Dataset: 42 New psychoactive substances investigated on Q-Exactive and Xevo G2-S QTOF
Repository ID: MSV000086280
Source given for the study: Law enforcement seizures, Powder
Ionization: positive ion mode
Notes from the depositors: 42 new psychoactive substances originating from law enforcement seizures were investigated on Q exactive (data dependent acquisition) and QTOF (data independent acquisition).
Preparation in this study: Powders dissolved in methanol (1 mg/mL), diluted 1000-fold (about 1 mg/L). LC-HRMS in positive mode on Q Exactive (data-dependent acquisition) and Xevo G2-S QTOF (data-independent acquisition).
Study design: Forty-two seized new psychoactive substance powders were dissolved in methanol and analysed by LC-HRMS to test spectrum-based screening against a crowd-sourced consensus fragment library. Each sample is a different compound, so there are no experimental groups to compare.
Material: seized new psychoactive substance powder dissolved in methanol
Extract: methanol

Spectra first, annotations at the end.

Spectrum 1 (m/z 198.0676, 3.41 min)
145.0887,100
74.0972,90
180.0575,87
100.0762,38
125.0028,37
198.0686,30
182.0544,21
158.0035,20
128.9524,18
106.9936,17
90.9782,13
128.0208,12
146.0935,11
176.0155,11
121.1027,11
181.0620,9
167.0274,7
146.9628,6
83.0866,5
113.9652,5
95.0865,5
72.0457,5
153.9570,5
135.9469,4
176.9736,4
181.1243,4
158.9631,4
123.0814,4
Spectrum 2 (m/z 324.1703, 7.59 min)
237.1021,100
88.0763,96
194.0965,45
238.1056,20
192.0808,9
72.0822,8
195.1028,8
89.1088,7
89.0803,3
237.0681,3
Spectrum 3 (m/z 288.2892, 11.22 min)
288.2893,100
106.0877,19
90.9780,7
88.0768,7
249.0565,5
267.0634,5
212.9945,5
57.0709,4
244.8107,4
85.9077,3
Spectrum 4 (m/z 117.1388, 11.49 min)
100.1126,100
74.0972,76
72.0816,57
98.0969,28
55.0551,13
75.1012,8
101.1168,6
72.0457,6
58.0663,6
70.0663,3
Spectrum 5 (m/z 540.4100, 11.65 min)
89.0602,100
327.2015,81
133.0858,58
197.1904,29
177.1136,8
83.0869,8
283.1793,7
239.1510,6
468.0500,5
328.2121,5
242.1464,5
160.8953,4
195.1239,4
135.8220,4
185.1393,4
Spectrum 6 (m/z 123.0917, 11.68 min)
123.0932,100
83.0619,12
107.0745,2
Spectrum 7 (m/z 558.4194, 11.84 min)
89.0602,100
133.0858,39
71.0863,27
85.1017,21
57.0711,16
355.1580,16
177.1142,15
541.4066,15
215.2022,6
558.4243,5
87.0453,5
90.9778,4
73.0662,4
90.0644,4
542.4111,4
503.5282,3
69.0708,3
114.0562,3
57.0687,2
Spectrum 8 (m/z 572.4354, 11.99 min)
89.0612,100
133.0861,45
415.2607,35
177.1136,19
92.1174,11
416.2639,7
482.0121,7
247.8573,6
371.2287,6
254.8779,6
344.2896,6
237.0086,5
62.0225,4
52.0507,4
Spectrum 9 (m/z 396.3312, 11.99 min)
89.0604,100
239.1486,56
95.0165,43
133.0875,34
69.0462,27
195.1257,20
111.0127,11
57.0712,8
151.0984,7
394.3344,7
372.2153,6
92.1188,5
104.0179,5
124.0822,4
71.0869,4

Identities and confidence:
1 (198.0676): Likely formula C10H12ClNO ([M+H]+, ion C10H13ClNO+).
Assigned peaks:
- 72.0457: C3H6NO+ (C7H7Cl lost)
- 83.0866: C6H11+ (C4H2ClNO lost)
- 95.0865: C7H11+ (C3H2ClNO lost)
- 100.0762: C5H10NO+ (C5H3Cl lost)
- 121.1027: C9H13+ (CClNO lost)
- 167.0274: C9H8ClO+ (CH5N lost)
- 180.0575: C10H11ClN+ (H2O lost)
- 198.0686: precursor
2 (324.1703): Likely formula C19H21N3O2 ([M+H]+, ion C19H22N3O2+). Confidence 0.82.
Assigned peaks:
- 72.0822: C4H10N+
- 88.0763: C4H10NO+
- 89.1088: C4H13N2+
- 192.0808: C14H10N+ (C5H12N2O2 lost)
- 194.0965: C14H12N+ (C5H10N2O2 lost)
- 237.1021: C15H13N2O+ (C4H9NO lost)
3 (288.2892): Composition C17H38NO2+; not identified further. Confidence 0.95.
Candidates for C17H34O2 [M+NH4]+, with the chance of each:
- Methyl hexadecanoate, CCCCCCCCCCCCCCCC(=O)OC (0.30)
- FA 17:0, CCCCCCCCCCCCCCCCC(=O)O (0.10)
- not listed (0.60)
Assigned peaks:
- 57.0709: C4H9+
- 88.0768: C4H10NO+
- 106.0877: C4H12NO2+ (C13H26 lost)
- 288.2893: precursor
4 (117.1388): Likely formula C6H16N2 ([M+H]+, ion C6H17N2+). Class: Organonitrogen compounds.
Candidates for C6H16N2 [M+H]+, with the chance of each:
- N',N'-diethylethane-1,2-diamine, CCN(CC)CCN (0.13)
- not listed (0.87)
Assigned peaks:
- 55.0551: C4H7+ (C2H10N2 lost)
- 58.0663: C3H8N+ (C3H9N lost)
- 72.0816: C4H10N+ (C2H7N lost)
- 74.0972: C4H12N+ (C2H5N lost)
- 100.1126: C6H14N+ (NH3 lost)
5 (540.4100): Likely formula C27H54O9 ([M+NH4]+, ion C27H58NO9+). Class: Carboxylic acids and derivatives. Confidence 0.94.
Candidates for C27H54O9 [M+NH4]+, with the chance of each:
- CCCCCCCCCCCCCOCCOCCOCCOCCOCCOCCOCC(=O)O (0.27)
- CCCCCCCCCCCCCOC(=O)COCCOCCOCCOCCOCCOCCO (in silico) (0.03)
- not listed (0.70)
Assigned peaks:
- 83.0869: C6H11+
- 89.0602: C4H9O2+
- 133.0858: C6H13O3+
- 177.1136: C8H17O4+
- 195.1239: C8H19O5+
- 197.1904: C13H25O+
- 239.1510: C10H23O6+
- 327.2015: C14H31O8+
6 (123.0917): Likely formula C7H10N2 ([M+H]+, ion C7H11N2+).
Assigned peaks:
- 83.0619: C4H7N2+ (C3H4 lost)
- 123.0932: precursor
7 (558.4194): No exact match. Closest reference: Polidocanol, CCCCCCCCCCCCOCCOCCOCCOCCOCCOCCOCCOCCOCCO ([M+NH4]+ 600.4681), shifted by -42.0470 (-C3H6). 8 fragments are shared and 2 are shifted. Formula C27H56O10, [M+NH4]+. The formula is firmer than the structure.
Assigned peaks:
- 57.0687: C4H9+
- 57.0711: C4H9+
- 69.0708: C5H9+
- 71.0863: C5H11+
- 73.0662: C4H9O+
- 85.1017: C6H13+
- 87.0453: C4H7O2+
- 89.0602: C4H9O2+
- 133.0858: C6H13O3+
- 177.1142: C8H17O4+
- 215.2022: C13H27O2+
- 558.4243: precursor
8 (572.4354): Likely formula C28H58O10 ([M+NH4]+, ion C28H62NO10+). Class: Organooxygen compounds. Confidence 0.94.
Candidates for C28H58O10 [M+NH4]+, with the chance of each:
- CCCCCCCCCCOCCOCCOCCOCCOCCOCCOCCOCCOCCO (0.13)
- CCCCCCC(CCC)OCCOCCOCCOCCOCCOCCOCCOCCOCCO (0.05)
- CCCCCCCCC(C)OCCOCCOCCOCCOCCOCCOCCOCCOCCO (in silico) (0.04)
- not listed (0.78)
Assigned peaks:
- 89.0612: C4H9O2+
- 133.0861: C6H13O3+
- 177.1136: C8H17O4+
- 371.2287: C16H35O9+
9 (396.3312): Likely formula C20H42O6 ([M+NH4]+, ion C20H46NO6+). Class: Organooxygen compounds.
Candidates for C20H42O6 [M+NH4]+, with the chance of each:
- CCCCCCCCC(C)OCCOCCOCCOCCOCCO (0.13)
- 2-[2-[2-[2-(2-decoxyethoxy)ethoxy]ethoxy]ethoxy]ethanol, CCCCCCCCCCOCCOCCOCCOCCOCCO (0.07)
- CCCCCCCC(CC)OCCOCCOCCOCCOCCO (0.06)
- CCCCCCC(CCC)OCCOCCOCCOCCOCCO (0.04)
- not listed (0.70)
Assigned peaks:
- 57.0712: C4H9+
- 71.0869: C5H11+
- 89.0604: C4H9O2+
- 133.0875: C6H13O3+
- 151.0984: C6H15O4+
- 239.1486: C10H23O6+ (C10H23N lost)
